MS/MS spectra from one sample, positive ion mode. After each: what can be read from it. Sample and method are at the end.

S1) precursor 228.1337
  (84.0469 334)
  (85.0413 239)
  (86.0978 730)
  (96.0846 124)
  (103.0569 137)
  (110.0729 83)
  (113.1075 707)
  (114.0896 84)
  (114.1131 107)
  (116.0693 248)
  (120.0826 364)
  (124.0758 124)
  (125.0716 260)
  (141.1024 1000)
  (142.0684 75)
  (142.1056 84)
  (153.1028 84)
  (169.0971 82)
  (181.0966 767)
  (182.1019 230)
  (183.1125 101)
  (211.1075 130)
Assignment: C10H18N3O3+; most likely C10H17N3O3 as [M+H]+. No structure assigned. Class: Carboxylic acids and derivatives. Observed at 33 s.
Ranked candidates for C10H17N3O3 [M+H]+: CC(C)CC1NC(=O)C(CC(N)=O)NC1=O, p=0.13 | Cordycedipeptide A, CCC(C)C1NC(=O)C(CC(N)=O)NC1=O, p=0.13 | none of these, p=0.74
Annotated peaks: 211.1075 = C10H15N2O3+ (NH3 lost) | 183.1125 = C9H15N2O2+ (CH3NO lost) | 181.0966 = C9H13N2O2+ (CH5NO lost) | 169.0971 = C8H13N2O2+ (C2H5NO lost) | 153.1028 = C8H13N2O+ (C2H5NO2 lost) | 141.1024 = C7H13N2O+ (C3H5NO2 lost) | 125.0716 = C6H9N2O+ (C4H9NO2 lost) | 124.0758 = C7H10NO+ (C3H8N2O2 lost) | 120.0826 = C8H10N+ (C2H8N2O3 lost) | 116.0693 = C5H10NO2+ (C5H8N2O lost) | 113.1075 = C6H13N2+ (C4H5NO3 lost) | 86.0978 = C5H12N+ (C5H6N2O3 lost) | 85.0413 = C3H5N2O+ (C7H13NO2 lost)

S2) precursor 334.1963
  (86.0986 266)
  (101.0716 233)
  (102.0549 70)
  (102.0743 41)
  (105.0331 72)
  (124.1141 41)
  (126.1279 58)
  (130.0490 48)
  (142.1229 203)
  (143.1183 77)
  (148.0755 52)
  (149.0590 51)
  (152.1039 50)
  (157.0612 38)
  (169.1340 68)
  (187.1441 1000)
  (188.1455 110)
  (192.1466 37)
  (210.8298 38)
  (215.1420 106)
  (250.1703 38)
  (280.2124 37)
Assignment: C14H28N3O6+; most likely C14H27N3O6 as [M+H]+. No structure assigned. Class: Polypeptides. Observed at 38 s.
Annotated peaks: 187.1441 = C9H19N2O2+ (C5H9NO4 lost) | 169.1340 = C9H17N2O+ (C5H11NO5 lost) | 152.1039 = C4H14N3O3+ (C10H14O3 lost) | 148.0755 = C9H10NO+ (C5H18N2O5 lost) | 143.1183 = C7H15N2O+ (C7H13NO5 lost) | 142.1229 = C8H16NO+ (C6H12N2O5 lost) | 130.0490 = C5H8NO3+ | 126.1279 = C8H16N+ | 124.1141 = C8H14N+ | 105.0331 = C7H5O+ | 102.0549 = C4H8NO2+ | 101.0716 = C4H9N2O+ | 86.0986 = C5H12N+

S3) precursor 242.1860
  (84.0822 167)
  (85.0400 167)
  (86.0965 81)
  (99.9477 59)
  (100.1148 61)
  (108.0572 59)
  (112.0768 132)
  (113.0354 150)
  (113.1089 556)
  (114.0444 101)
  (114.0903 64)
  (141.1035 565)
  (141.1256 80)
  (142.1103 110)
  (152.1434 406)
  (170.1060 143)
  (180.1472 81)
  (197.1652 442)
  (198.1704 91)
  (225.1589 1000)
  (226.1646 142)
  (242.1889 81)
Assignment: C12H24N3O2+; most likely C12H23N3O2 as [M+H]+. No structure assigned. Class: Carboxylic acids and derivatives. Observed at 39 s.
Ranked candidates for C12H23N3O2 [M+H]+: 3-(4-aminobutyl)-6-(2-methylpropyl)piperazine-2,5-dione, CC(C)CC1NC(=O)C(CCCCN)NC1=O, p=0.27 | 3-(4-aminobutyl)-6-[(2S)-butan-2-yl]piperazine-2,5-dione, CCC(C)C1NC(=O)C(CCCCN)NC1=O (in silico), p=0.08 | none of these, p=0.65
Annotated peaks: 242.1889 = C12H24N3O2+ precursor | 225.1589 = C12H21N2O2+ (NH3 lost) | 197.1652 = C11H21N2O+ (CH3NO lost) | 152.1434 = C10H18N+ (C2H6N2O2 lost) | 141.1035 = C7H13N2O+ (C5H11NO lost) | 114.0903 = C6H12NO+ (C6H12N2O lost) | 113.1089 = C6H13N2+ (C6H11NO2 lost) | 113.0354 = C4H5N2O2+ (C8H19N lost) | 112.0768 = C6H10NO+ (C6H14N2O lost) | 86.0965 = C5H12N+ (C7H12N2O2 lost) | 85.0400 = C3H5N2O+ (C9H19NO lost) | 84.0822 = C5H10N+ (C7H14N2O2 lost)

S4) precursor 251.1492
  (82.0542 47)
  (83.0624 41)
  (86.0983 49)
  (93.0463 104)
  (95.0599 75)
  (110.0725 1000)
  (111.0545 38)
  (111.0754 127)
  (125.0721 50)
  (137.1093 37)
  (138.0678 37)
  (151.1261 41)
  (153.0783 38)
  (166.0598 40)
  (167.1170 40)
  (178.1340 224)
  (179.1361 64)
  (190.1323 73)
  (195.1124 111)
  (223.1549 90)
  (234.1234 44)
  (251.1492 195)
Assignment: Best ion formula, uncertain: C12H19N4O2+. Class: Carboxylic acids and derivatives. Observed at 41 s.
Annotated peaks: 251.1492 = C12H19N4O2+ precursor | 234.1234 = C12H16N3O2+ (NH3 lost) | 223.1549 = C11H19N4O+ (CO lost) | 195.1124 = C10H15N2O2+ (C2H4N2 lost) | 178.1340 = C10H16N3+ (C2H3NO2 lost) | 167.1170 = C9H15N2O+ (C3H4N2O lost) | 125.0721 = C6H9N2O+ (C6H10N2O lost) | 110.0725 = C5H8N3+ (C7H11NO2 lost) | 95.0599 = C5H7N2+ (C7H12N2O2 lost) | 93.0463 = C5H5N2+ (C7H14N2O2 lost) | 86.0983 = C5H12N+ (C7H7N3O2 lost) | 83.0624 = C4H7N2+ (C8H12N2O2 lost)

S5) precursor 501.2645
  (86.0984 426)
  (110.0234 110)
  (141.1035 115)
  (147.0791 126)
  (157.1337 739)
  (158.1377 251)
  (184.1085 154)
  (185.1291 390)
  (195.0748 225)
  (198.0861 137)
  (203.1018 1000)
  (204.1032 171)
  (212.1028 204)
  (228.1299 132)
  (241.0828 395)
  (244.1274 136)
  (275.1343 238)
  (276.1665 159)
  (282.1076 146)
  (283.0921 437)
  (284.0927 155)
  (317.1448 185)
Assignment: C21H37N6O8+; most likely C21H36N6O8 as [M+H]+. No structure assigned. Class: Polypeptides. Observed at 44 s.
Ranked candidates for C21H36N6O8 [M+H]+: CC(C)CC(NC(=O)C(C)N)C(=O)NC(CC(N)=O)C(=O)N1CCCC1C(=O)NC(CO)C(=O)O (in silico), p=0.07 | CCC(C)C(NC(=O)C(C)N)C(=O)NC(CC(N)=O)C(=O)N1CCCC1C(=O)NC(CO)C(=O)O (in silico), p=0.04 | none of these, p=0.89
Annotated peaks: 276.1665 = C10H22N5O4+ | 228.1299 = C5H18N5O5+ | 212.1028 = C9H14N3O3+ | 185.1291 = C9H17N2O2+ | 184.1085 = C8H14N3O2+ | 157.1337 = C8H17N2O+ | 141.1035 = C7H13N2O+ | 110.0234 = C5H4NO2+ | 86.0984 = C5H12N+

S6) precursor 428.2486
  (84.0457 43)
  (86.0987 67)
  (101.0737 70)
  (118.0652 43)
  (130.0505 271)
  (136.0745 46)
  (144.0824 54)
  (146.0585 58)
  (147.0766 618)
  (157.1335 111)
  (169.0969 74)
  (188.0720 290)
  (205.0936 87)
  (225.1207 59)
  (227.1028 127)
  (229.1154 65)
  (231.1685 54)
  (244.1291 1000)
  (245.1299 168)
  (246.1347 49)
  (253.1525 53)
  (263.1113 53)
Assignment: C19H34N5O6+; most likely C19H33N5O6 as [M+H]+. No structure assigned. Class: Polypeptides. Observed at 48 s.
Ranked candidates for C19H33N5O6 [M+H]+: CC(C)CC(NC(=O)C(C)N)C(=O)N1CCCC1C(=O)NC(CCC(N)=O)C(=O)O (in silico), p=0.13 | CCC(C)C(NC(=O)C(C)N)C(=O)N1CCCC1C(=O)NC(CCC(N)=O)C(=O)O (in silico), p=0.08 | none of these, p=0.79
Annotated peaks: 253.1525 = C8H21N4O5+ (C11H13NO lost) | 244.1291 = C10H18N3O4+ (C9H16N2O2 lost) | 231.1685 = C11H23N2O3+ (C8H11N3O3 lost) | 229.1154 = C5H17N4O6+ (C14H17N lost) | 227.1028 = C10H15N2O4+ | 225.1207 = C6H17N4O5+ | 205.0936 = C6H13N4O4+ | 188.0720 = C11H10NO2+ | 169.0969 = C8H13N2O2+ | 157.1335 = C8H17N2O+ | 147.0766 = C5H11N2O3+ | 144.0824 = C10H10N+ | 130.0505 = C5H8NO3+ | 118.0652 = C8H8N+ | 84.0457 = C4H6NO+

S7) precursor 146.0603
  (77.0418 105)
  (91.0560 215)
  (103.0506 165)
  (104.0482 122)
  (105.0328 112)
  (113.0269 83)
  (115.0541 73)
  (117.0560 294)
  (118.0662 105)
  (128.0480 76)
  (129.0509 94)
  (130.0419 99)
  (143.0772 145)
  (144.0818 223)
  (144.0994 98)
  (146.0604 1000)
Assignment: Ion formula C9H8NO+; adduct and structure open. Observed at 60 s.
Annotated peaks: 146.0604 = C9H8NO+ precursor | 118.0662 = C8H8N+ (CO lost) | 105.0328 = C7H5O+ (C2H3N lost) | 104.0482 = C7H6N+ (C2H2O lost) | 91.0560 = C7H7+ (C2HNO lost)

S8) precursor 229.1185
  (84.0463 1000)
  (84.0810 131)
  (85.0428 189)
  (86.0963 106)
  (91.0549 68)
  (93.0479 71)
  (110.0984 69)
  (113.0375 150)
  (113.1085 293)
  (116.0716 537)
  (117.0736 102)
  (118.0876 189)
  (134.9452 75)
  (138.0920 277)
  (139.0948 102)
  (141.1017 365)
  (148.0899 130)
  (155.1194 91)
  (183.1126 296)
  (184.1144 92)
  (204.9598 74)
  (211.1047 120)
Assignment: Ion formula C10H17N2O4+; adduct and structure open. Class: Carboxylic acids and derivatives. Observed at 61 s.
Ranked candidates for C10H16N2O4 [M+H]+: 3-(3,6-dioxo-5-propan-2-ylpiperazin-2-yl)propanoic acid, CC(C)C1NC(=O)C(CCC(=O)O)NC1=O, p=0.18 | Pyroglutamylvaline, CC(C)C(NC(=O)C1CCC(=O)N1)C(=O)O, p=0.13 | none of these, p=0.69
Annotated peaks: 183.1126 = C9H15N2O2+ (CH2O2 lost) | 155.1194 = C8H15N2O+ (C2H2O3 lost) | 141.1017 = C7H13N2O+ (C3H4O3 lost) | 138.0920 = C8H12NO+ (C2H5NO3 lost) | 118.0876 = C5H12NO2+ (C5H5NO2 lost) | 116.0716 = C5H10NO2+ (C5H7NO2 lost) | 113.1085 = C6H13N2+ (C4H4O4 lost) | 113.0375 = C9H5+ (CH12N2O4 lost) | 110.0984 = C7H12N+ (C3H5NO4 lost) | 91.0549 = C7H7+ (C3H10N2O4 lost) | 86.0963 = C5H12N+ (C5H5NO4 lost) | 84.0810 = C5H10N+ (C5H7NO4 lost) | 84.0463 = C4H6NO+ (C6H11NO3 lost)

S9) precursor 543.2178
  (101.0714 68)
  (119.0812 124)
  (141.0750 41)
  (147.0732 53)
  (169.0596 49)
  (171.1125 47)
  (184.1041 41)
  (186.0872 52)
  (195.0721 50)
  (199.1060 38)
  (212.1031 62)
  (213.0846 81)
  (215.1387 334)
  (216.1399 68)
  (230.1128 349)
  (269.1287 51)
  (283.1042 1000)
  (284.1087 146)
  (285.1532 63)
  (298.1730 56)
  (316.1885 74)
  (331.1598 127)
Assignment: No annotation. Observed at 68 s.

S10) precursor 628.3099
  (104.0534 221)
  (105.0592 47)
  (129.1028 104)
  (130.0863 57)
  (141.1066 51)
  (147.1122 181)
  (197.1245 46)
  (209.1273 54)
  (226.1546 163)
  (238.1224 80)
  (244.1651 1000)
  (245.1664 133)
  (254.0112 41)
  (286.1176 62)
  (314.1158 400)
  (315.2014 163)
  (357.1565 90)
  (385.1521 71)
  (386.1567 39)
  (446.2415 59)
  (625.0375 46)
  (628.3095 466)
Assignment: C27H46N7O8S+; most likely C27H45N7O8S as [M+H]+. No structure assigned. Class: Polypeptides. Observed at 96 s.
Ranked candidates for C27H45N7O8S [M+H]+: CSCCC(NC(=O)C(C)NC(=O)C1CCC(=O)N1)C(=O)NC(C)C(=O)N1CCCC1C(=O)NC(CCCCN)C(=O)O (in silico), p=0.20 | none of these, p=0.80
Annotated peaks: 628.3095 = C27H46N7O8S+ precursor | 244.1651 = C11H22N3O3+ | 226.1546 = C11H20N3O2+ | 197.1245 = C5H17N4O4+ | 147.1122 = C6H15N2O2+ | 130.0863 = C6H12NO2+ | 129.1028 = C6H13N2O+ | 104.0534 = C4H10NS+

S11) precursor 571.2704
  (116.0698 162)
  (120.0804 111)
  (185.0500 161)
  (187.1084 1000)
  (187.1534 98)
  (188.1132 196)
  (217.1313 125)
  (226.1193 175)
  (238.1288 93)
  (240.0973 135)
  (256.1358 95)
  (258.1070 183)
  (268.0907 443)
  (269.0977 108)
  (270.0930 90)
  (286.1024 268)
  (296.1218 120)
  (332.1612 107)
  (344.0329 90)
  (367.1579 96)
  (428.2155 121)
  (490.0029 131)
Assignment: No annotation. Observed at 122 s.

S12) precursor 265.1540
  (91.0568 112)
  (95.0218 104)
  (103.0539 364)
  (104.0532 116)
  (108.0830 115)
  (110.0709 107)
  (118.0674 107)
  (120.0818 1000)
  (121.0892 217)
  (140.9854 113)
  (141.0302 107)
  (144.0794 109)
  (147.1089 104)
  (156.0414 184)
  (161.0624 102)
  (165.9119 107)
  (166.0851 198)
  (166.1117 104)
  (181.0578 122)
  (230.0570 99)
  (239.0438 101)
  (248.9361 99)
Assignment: C14H21N2O3+; most likely C14H20N2O3 as [M+H]+. No structure assigned. Class: Carboxylic acids and derivatives. Observed at 126 s.
Annotated peaks: 166.0851 = C9H12NO2+ (C5H9NO lost) | 141.0302 = C5H5N2O3+ (C9H16 lost) | 120.0818 = C8H10N+ (C6H11NO3 lost) | 118.0674 = C8H8N+ (C6H13NO3 lost) | 108.0830 = C7H10N+ (C7H11NO3 lost) | 103.0539 = C8H7+ (C6H14N2O3 lost)

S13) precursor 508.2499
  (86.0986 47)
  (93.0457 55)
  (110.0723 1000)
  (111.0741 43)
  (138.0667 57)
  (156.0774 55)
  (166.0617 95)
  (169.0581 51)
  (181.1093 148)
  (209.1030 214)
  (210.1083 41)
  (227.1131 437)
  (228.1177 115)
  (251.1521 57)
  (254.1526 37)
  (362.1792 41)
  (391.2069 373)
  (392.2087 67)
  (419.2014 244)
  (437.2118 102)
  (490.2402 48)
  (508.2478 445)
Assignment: C22H34N7O7+; most likely C22H33N7O7 as [M+H]+. No structure assigned. Class: Polypeptides. Observed at 130 s.
Ranked candidates for C22H33N7O7 [M+H]+: CCC(C)C(NC(=O)CNC(=O)C1CCC(=O)N1)C(=O)NC(Cc1cnc[nH]1)C(=O)NC(C)C(=O)O (in silico), p=0.21 | none of these, p=0.79
Annotated peaks: 508.2478 = C22H34N7O7+ precursor | 490.2402 = C22H32N7O6+ (H2O lost) | 437.2118 = C19H29N6O6+ (C3H5NO lost) | 419.2014 = C19H27N6O5+ (C3H7NO2 lost) | 362.1792 = C12H24N7O6+ (C10H10O lost) | 166.0617 = C7H8N3O2+ | 156.0774 = C6H10N3O2+ | 138.0667 = C6H8N3O+ | 110.0723 = C5H8N3+ | 93.0457 = C5H5N2+ | 86.0986 = C5H12N+

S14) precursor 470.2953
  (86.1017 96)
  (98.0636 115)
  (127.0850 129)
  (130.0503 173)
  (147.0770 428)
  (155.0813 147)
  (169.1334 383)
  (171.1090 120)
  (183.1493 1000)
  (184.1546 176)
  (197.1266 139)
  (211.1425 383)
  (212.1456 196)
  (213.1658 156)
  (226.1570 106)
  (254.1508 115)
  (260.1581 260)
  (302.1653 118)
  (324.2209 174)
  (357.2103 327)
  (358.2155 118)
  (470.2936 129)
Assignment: C22H40N5O6+; most likely C22H39N5O6 as [M+H]+. No structure assigned. Class: Polypeptides. Observed at 198 s.
Annotated peaks: 470.2936 = C22H40N5O6+ precursor | 254.1508 = C12H20N3O3+ | 226.1570 = C11H20N3O2+ | 213.1658 = C16H21+ | 212.1456 = C15H18N+ | 197.1266 = C5H17N4O4+ | 183.1493 = C10H19N2O+ | 169.1334 = C9H17N2O+ | 155.0813 = C7H11N2O2+ | 147.0770 = C5H11N2O3+ | 130.0503 = C5H8NO3+

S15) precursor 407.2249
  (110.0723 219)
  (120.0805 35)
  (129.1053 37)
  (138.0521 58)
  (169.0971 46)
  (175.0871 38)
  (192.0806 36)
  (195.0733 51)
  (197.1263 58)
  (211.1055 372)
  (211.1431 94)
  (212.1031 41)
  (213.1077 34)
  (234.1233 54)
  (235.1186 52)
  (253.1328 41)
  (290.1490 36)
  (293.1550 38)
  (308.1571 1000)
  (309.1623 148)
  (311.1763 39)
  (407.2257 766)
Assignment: C18H32N4NaO5+; most likely C18H32N4O5 as [M+Na]+. No structure assigned. Class: Polypeptides. Observed at 212 s.
Ranked candidates for C18H32N4O5 [M+Na]+: CCC(C)C(N)C(=O)NCC(=O)N1CCCC1C(=O)NC(C(=O)O)C(C)C (in silico), p=0.09 | CC(C)CC(N)C(=O)NCC(=O)N1CCCC1C(=O)NC(C(=O)O)C(C)C (in silico), p=0.07 | none of these, p=0.84
Annotated peaks: 407.2257 = C18H32N4NaO5+ precursor | 308.1571 = C13H23N3NaO4+ (C5H9NO lost) | 110.0723 = C5H8N3+

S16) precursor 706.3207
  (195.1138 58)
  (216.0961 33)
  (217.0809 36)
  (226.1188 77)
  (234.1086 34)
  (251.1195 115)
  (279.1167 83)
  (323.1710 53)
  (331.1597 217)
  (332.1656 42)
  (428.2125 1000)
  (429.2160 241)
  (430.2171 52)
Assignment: C32H48N7O9S+; most likely C32H47N7O9S as [M+H]+. No structure assigned. Observed at 226 s.
Ranked candidates for C32H47N7O9S [M+H]+: CSCCC(N)C(=O)NC(Cc1ccccc1)C(=O)N1CCCC1C(=O)N1CCCC1C(=O)NC(CCC(N)=O)C(=O)NC(CO)C(=O)O (in silico), p=0.21 | none of these, p=0.79
Annotated peaks: 226.1188 = C10H16N3O3+ | 195.1138 = C10H15N2O2+

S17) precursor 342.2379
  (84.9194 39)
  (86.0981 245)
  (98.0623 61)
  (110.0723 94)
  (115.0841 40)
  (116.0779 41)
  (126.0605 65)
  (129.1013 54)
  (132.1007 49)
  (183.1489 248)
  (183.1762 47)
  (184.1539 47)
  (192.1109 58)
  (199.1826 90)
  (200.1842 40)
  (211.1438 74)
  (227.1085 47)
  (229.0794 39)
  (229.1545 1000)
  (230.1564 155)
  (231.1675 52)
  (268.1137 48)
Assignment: C17H32N3O4+; most likely C17H31N3O4 as [M+H]+. No structure assigned. Class: Carboxylic acids and derivatives. Observed at 238 s.
Ranked candidates for C17H31N3O4 [M+H]+: diprotin A, CCC(C)C(N)C(=O)N1CCCC1C(=O)NC(C(=O)O)C(C)CC, p=0.22 | none of these, p=0.78
Annotated peaks: 229.1545 = C11H21N2O3+ (C6H11NO lost) | 211.1438 = C11H19N2O2+ (C6H13NO2 lost) | 199.1826 = C11H23N2O+ (C6H9NO3 lost) | 183.1762 = C12H23O+ (C5H9N3O3 lost) | 183.1489 = C10H19N2O+ (C7H13NO3 lost) | 132.1007 = C6H14NO2+ | 129.1013 = C6H13N2O+ | 110.0723 = C5H8N3+ | 86.0981 = C5H12N+

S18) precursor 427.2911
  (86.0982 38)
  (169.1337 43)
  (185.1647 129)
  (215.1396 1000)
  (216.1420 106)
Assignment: C21H39N4O5+; most likely C21H38N4O5 as [M+H]+. No structure assigned. Class: Polypeptides. Observed at 247 s.
Ranked candidates for C21H38N4O5 [M+H]+: CC(C)CC(NC(=O)C(N)C(C)C)C(=O)N1CCCC1C(=O)NC(C(=O)O)C(C)C, p=0.30 | CCC(C)C(NC(=O)C(N)C(C)C)C(=O)N1CCCC1C(=O)NC(C(=O)O)C(C)C (in silico), p=0.06 | CC(C)CC(N)C(=O)NC(C(=O)N1CCCC1C(=O)NC(C(=O)O)C(C)C)C(C)C (in silico), p=0.03 | CCC(C)C(N)C(=O)NC(C(=O)N1CCCC1C(=O)NC(C(=O)O)C(C)C)C(C)C (in silico), p=0.03 | none of these, p=0.58
Annotated peaks: 215.1396 = C10H19N2O3+ | 185.1647 = C10H21N2O+ | 169.1337 = C9H17N2O+

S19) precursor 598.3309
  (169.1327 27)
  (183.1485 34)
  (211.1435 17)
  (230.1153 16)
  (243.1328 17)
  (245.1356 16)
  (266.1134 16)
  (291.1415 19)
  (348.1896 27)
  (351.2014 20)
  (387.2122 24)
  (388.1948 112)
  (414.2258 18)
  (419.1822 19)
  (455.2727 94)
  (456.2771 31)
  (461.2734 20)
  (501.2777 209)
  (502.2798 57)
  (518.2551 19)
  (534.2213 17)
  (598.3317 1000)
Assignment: C28H45N7NaO6+; most likely C28H45N7O6 as [M+Na]+. No structure assigned. Class: Polypeptides. Observed at 256 s.
Ranked candidates for C28H45N7O6 [M+Na]+: CC(C)CC(NC(=O)C1CCCN1C(=O)C(CC(C)C)NC(=O)C(N)Cc1cnc[nH]1)C(=O)N1CCCC1C(=O)O, p=0.08 | CCC(C)C(NC(=O)C1CCCN1C(=O)C(NC(=O)C(N)Cc1cnc[nH]1)C(C)CC)C(=O)N1CCCC1C(=O)O (in silico), p=0.03 | none of these, p=0.89

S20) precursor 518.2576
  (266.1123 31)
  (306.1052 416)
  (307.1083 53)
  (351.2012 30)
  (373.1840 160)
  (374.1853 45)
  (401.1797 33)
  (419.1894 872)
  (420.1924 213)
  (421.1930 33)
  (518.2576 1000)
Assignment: C23H37N5NaO7+; most likely C23H37N5O7 as [M+Na]+. No structure assigned. Class: Polypeptides. Observed at 258 s.
Ranked candidates for C23H37N5O7 [M+Na]+: CCC(C)C(NC(=O)C1CCCN1C(=O)CNC(=O)C1CCC(=O)N1)C(=O)NC(C(=O)O)C(C)C (in silico), p=0.15 | CC(C)CC(NC(=O)C1CCCN1C(=O)CNC(=O)C1CCC(=O)N1)C(=O)NC(C(=O)O)C(C)C (in silico), p=0.07 | none of these, p=0.78
Annotated peaks: 518.2576 = C23H37N5NaO7+ precursor | 373.1840 = C17H26N4NaO4+ (C6H11NO3 lost)

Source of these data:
Instrument: maxis
Preparation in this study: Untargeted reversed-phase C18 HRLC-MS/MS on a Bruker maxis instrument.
Run details: run type: medium control; medium: CA-MHB
Dataset: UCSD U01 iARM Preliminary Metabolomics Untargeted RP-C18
